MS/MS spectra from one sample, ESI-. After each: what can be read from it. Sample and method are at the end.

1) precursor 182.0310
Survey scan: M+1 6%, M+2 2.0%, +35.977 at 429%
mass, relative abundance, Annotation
42.0000, 100, CNO- loss of C4H4N4O2
69.0101, 21, C2HN2O- loss of C3H3N3O2
84.0205, 6, 
96.0193, 6, C3H2N3O- loss of C2H2N2O2
What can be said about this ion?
Ion C5H4N5O3-, likely [M-H]- of C5H5N5O3; structure open. Confidence 0.99. RT 270 s. Energy setting: 30.
Possible structures for C5H5N5O3 [M-H]- (probability): Spiroiminodihydantoin, NC1=NC2(NC(=O)NC2=O)C(=O)N1 (0.23); 5-amino-3,7-dihydropurine-2,6,8-trione, NC12NC(=O)N=C1NC(=O)NC2=O (0.12); 2-amino-4-hydroxy-1,9-dihydropurine-6,8-dione, NC1=NC2(O)NC(=O)N=C2C(=O)N1 (0.05); not listed (0.60)

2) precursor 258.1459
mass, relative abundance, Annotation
42.0003, 20, 
59.0139, 26, C2H3O2- loss of C9H17N3O2
61.9912, 39, 
130.0883, 100, C6H12NO2- loss of C5H8N2O2
What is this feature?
Composition C11H20N3O4-; not identified further. Confidence 0.93. RT 277 s. Energy setting: 30.

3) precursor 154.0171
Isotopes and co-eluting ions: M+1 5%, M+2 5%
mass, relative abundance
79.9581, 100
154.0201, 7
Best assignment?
Ion C3H8NO4S-, likely [M-H]- of C3H9NO4S; structure open. Class: Organic sulfonic acids and derivatives. Confidence 1.00. RT 281 s. Energy setting: 30.

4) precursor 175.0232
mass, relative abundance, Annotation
59.0138, 100, C2H3O2- loss of C4H4O4
72.9921, 4, C2HO3- loss of C4H6O3
Best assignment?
Composition C6H7O6-; not identified further. Confidence 0.99. RT 284 s. Energy setting: 30.

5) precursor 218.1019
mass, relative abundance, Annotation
59.0143, 100, C2H3O2- loss of C7H13NO3
60.0171, 15, 
156.9804, 3, 
157.9863, 6, 
What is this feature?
Composition C9H16NO5-; not identified further. Confidence 0.98. RT 284 s. Energy setting: 30.

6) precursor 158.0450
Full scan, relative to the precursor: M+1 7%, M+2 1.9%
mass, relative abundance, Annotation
41.0041, 19, C2HO- loss of C4H7NO3
43.0193, 100, C2H3O- loss of C4H5NO3
58.0341, 34, 
61.9903, 35, 
96.0441, 7, C5H6NO- loss of CH2O3
Which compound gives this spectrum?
Composition C6H8NO4-; not identified further. Confidence 0.99. RT 286 s. Energy setting: 30.

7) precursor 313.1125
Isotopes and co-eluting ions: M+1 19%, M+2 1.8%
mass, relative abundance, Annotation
43.0238, 5, 
59.0139, 100, C2H3O2-
71.0126, 11, C3H3O2-
85.0275, 8, 
89.0244, 38, C3H5O3-
91.0379, 14, 
101.0215, 16, 
113.0248, 10, C5H5O3-
119.0364, 18, 
131.0319, 5, 
143.0449, 3, 
154.0160, 7, 
179.0581, 7, 
253.0945, 51, C9H17O8- loss of C2H4O2
Annotation?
Composition C11H21O10-; not identified further. Confidence 1.00. RT 288 s. Energy setting: 30.

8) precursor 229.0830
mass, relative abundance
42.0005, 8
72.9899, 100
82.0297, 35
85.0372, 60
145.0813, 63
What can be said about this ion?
Unknown. RT 290 s. Energy setting: 30.

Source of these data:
Instrument: ABI Sciex 6600 TripleTOF
Preparation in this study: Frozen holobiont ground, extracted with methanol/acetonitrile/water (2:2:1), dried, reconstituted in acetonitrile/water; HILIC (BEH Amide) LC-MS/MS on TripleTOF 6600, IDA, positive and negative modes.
Run type: pooled QC
Method: HILIC, negative mode
Run details: chromatography: HILIC; ACQUITY UPLC BEH Amide (100 x 2.1mm,1.7um); material: Holobiont; sample source: holobiont
Data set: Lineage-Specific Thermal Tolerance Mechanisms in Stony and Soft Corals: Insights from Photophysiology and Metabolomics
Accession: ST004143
